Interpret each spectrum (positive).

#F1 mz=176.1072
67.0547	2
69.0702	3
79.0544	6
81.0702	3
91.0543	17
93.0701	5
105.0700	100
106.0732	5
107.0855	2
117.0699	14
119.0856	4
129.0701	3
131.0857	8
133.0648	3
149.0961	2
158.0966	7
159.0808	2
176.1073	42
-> The ion is C11H14NO+. Estimated probability 1.00. RT 2.4 min.
Fragment ions: 79.0544 C6H7+ (loss of C5H7NO); 91.0543 C7H7+ (loss of C4H7NO); 93.0701 C7H9+ (loss of C4H5NO); 105.0700 C8H9+ (loss of C3H5NO); 117.0699 C9H9+ (loss of C2H5NO); 119.0856 C9H11+ (loss of C2H3NO); 158.0966 C11H12N+ (loss of H2O); 176.1073 precursor

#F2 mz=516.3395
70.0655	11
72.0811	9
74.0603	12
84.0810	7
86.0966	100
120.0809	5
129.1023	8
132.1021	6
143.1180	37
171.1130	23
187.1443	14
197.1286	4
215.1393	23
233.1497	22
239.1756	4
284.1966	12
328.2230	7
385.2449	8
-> Ion C24H46N5O7+, likely [M+H]+ of C24H45N5O7; structure open. Likely class: Carboxylic acids and derivatives. Estimated probability 1.00. RT 2.5 min.
Fragment ions: 70.0655 C4H8N+; 72.0811 C4H10N+; 74.0603 C3H8NO+; 84.0810 C5H10N+; 86.0966 C5H12N+; 120.0809 C8H10N+; 129.1023 C6H13N2O+; 132.1021 C6H14NO2+; 143.1180 C7H15N2O+; 171.1130 C8H15N2O2+; 187.1443 C9H19N2O2+; 197.1286 C10H17N2O2+; 215.1393 C10H19N2O3+; 233.1497 C10H21N2O4+; 239.1756 C13H23N2O2+; 284.1966 C14H26N3O3+; 328.2230 C16H30N3O4+; 385.2449 C18H33N4O5+

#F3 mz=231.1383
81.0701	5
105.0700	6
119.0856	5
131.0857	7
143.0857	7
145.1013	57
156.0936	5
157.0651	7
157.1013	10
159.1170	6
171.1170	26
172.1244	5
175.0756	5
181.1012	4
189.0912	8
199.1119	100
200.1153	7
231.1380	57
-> The ion is C15H19O2+. Estimated probability 1.00. RT 2.5 min.
Fragment ions: 81.0701 C6H9+; 105.0700 C8H9+; 119.0856 C9H11+; 143.0857 C11H11+ (loss of C4H8O2); 157.0651 C11H9O+ (loss of C4H10O); 157.1013 C12H13+ (loss of C3H6O2); 159.1170 C12H15+ (loss of C3H4O2); 171.1170 C13H15+ (loss of C2H4O2); 175.0756 C11H11O2+ (loss of C4H8); 181.1012 C14H13+ (loss of CH6O2); 189.0912 C12H13O2+ (loss of C3H6); 199.1119 C14H15O+ (loss of CH4O); 231.1380 precursor

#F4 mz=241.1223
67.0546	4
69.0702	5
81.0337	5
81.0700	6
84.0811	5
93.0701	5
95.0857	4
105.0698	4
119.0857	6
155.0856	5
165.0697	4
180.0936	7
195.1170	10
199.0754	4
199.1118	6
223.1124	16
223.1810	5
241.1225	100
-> Precursor ion composition C16H17O2+; no structure assigned. RT 2.5 min.
Fragment ions: 67.0546 C5H7+; 69.0702 C5H9+; 81.0337 C5H5O+; 81.0700 C6H9+; 93.0701 C7H9+; 95.0857 C7H11+; 105.0698 C8H9+; 119.0857 C9H11+; 155.0856 C12H11+ (loss of C4H6O2); 165.0697 C13H9+ (loss of C3H8O2); 180.0936 C14H12+•; 195.1170 C15H15+ (loss of CH2O2); 199.0754 C13H11O2+ (loss of C3H6); 199.1118 C14H15O+ (loss of C2H2O); 223.1124 C16H15O+ (loss of H2O); 241.1225 precursor

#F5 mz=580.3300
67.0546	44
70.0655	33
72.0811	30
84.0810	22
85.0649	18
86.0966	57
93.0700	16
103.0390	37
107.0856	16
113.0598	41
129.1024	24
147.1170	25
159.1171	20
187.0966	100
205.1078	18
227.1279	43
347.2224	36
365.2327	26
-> The ion is C27H50NO12+. Estimated probability 0.98. RT 2.6 min.
Fragment ions: 67.0546 C5H7+; 85.0649 C5H9O+; 93.0700 C7H9+; 103.0390 C4H7O3+; 107.0856 C8H11+; 113.0598 C6H9O2+; 147.1170 C11H15+; 159.1171 C12H15+; 187.0966 C9H15O4+; 205.1078 C9H17O5+; 227.1279 C12H19O4+

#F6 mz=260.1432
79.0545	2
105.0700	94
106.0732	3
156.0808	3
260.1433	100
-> Ion C19H18N+, likely [M]+ of C19H18N; structure open. Estimated probability 0.93. RT 2.7 min.
Ranked candidates for C19H18N [M]+: 1-[(2-methylphenyl)methyl]-3-phenylpyridin-1-ium, Cc1ccccc1C[n+]1cccc(-c2ccccc2)c1 (20%); 1-[(2-methylphenyl)methyl]-4-phenylpyridin-1-ium, Cc1ccccc1C[n+]1ccc(-c2ccccc2)cc1 (7%); not listed (73%)
Fragment ions: 105.0700 C8H9+; 260.1433 precursor

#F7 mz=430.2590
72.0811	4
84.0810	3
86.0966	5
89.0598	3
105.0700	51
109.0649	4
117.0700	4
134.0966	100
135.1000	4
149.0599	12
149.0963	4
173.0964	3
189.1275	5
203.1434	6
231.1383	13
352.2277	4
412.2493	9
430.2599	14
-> The ion is C25H36NO5+. Likely class: Prenol lipids. Estimated probability 0.99. RT 2.7 min.
Fragment ions: 86.0966 C5H12N+; 105.0700 C8H9+; 117.0700 C9H9+; 134.0966 C9H12N+; 149.0599 C9H9O2+; 189.1275 C13H17O+; 203.1434 C14H19O+; 231.1383 C15H19O2+; 352.2277 C23H30NO2+ (loss of C2H6O3); 412.2493 C25H34NO4+ (loss of H2O); 430.2599 precursor

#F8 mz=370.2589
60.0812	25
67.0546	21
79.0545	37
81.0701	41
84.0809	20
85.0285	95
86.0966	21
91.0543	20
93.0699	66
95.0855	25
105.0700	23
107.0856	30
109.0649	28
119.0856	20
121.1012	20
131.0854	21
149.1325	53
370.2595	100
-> acylcarnitine; CAR 13:2;O; C20H35NO5; [M+H]+. The places of the oxygens and of any double bond are not determined. RT 2.8 min.
Fragment ions: 60.0812 C3H10N+; 67.0546 C5H7+; 79.0545 C6H7+; 81.0701 C6H9+; 84.0809 C5H10N+; 85.0285 C4H5O2+; 86.0966 C5H12N+; 91.0543 C7H7+; 93.0699 C7H9+; 95.0855 C7H11+; 105.0700 C8H9+; 107.0856 C8H11+; 109.0649 C7H9O+; 119.0856 C9H11+; 149.1325 C11H17+; 370.2595 precursor

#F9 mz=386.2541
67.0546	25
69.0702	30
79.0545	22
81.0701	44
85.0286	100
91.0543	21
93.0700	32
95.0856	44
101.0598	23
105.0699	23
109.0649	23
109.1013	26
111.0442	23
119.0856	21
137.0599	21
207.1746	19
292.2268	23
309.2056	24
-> Lipid: CAR 13:2;O2 (C20H35NO6, [M+H]+). The places of the oxygens and of any double bond are not determined. RT 2.9 min.
Fragment ions: 67.0546 C5H7+; 69.0702 C5H9+; 79.0545 C6H7+; 81.0701 C6H9+; 85.0286 C4H5O2+; 91.0543 C7H7+; 93.0700 C7H9+; 95.0856 C7H11+; 101.0598 C5H9O2+; 105.0699 C8H9+; 109.0649 C7H9O+; 109.1013 C8H13+; 111.0442 C6H7O2+; 119.0856 C9H11+; 137.0599 C8H9O2+; 207.1746 C14H23O+; 292.2268 C18H30NO2+ (loss of C2H6O4); 309.2056 C18H29O4+ (loss of C2H7NO2)

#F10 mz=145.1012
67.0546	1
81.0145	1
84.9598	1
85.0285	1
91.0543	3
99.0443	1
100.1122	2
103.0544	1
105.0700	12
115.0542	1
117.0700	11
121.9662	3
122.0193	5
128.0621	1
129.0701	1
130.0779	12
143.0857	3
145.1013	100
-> The ion is C11H13+. Estimated probability 1.00. RT 3.0 min.
Fragment ions: 67.0546 C5H7+ (loss of C6H6); 91.0543 C7H7+ (loss of C4H6); 103.0544 C8H7+ (loss of C3H6); 105.0700 C8H9+ (loss of C3H4); 115.0542 C9H7+ (loss of C2H6); 117.0700 C9H9+ (loss of C2H4); 129.0701 C10H9+ (loss of CH4); 130.0779 C10H10+•

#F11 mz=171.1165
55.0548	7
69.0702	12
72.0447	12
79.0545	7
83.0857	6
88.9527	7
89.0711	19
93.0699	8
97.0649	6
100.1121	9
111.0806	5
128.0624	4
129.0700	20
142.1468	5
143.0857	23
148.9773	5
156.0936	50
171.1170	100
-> The ion is C13H15+. Estimated probability 0.95. RT 3.0 min.
Fragment ions: 55.0548 C4H7+; 69.0702 C5H9+; 79.0545 C6H7+ (loss of C7H8); 83.0857 C6H11+ (loss of C7H4); 93.0699 C7H9+ (loss of C6H6); 129.0700 C10H9+ (loss of C3H6); 143.0857 C11H11+ (loss of C2H4); 156.0936 C12H12+•; 171.1170 precursor

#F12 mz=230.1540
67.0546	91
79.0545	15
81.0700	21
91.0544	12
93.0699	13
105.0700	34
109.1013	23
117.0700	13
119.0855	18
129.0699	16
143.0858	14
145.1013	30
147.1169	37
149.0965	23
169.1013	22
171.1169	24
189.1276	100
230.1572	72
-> No confident match or formula. RT 3.0 min.

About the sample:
Source given for the study: environmental samples
Acquired on: Q Exactive
Preparation in this study: C18 reversed-phase UHPLC on a Thermo Q Exactive, positive-mode data-dependent LC-MS/MS.
Method: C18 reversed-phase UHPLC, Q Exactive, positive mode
Project: EMP 500 Metabolomics
Repository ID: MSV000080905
